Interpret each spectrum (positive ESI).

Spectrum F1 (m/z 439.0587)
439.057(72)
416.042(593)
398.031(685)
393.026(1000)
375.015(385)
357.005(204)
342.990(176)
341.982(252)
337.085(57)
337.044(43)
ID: Not annotated. Retention time: 6.5 min.

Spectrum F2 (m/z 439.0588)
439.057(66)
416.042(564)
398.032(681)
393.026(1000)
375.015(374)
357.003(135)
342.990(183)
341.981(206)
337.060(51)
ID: Unassigned. Retention time: 6.5 min.

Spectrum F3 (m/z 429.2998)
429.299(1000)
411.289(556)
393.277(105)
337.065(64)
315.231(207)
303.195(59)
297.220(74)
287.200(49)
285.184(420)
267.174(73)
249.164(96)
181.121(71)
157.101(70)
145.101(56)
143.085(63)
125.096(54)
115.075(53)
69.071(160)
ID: Ion formula C27H41O4+; adduct and structure open. Retention time: 6.5 min.
Fragment ions: 69.071 C5H9+; 115.075 C6H11O2+; 125.096 C8H13O+; 143.085 C11H11+; 145.101 C11H13+; 157.101 C12H13+; 181.121 C11H17O2+; 267.174 C19H23O+; 285.184 C19H25O2+; 287.200 C19H27O2+; 297.220 C21H29O+; 303.195 C19H27O3+; 315.231 C21H31O2+; 393.277 C27H37O2+; 411.289 C27H39O3+; 429.299 precursor

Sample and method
Sample origin: Salvia apiana
Mass spectrometer: Orbitrap Fusion
This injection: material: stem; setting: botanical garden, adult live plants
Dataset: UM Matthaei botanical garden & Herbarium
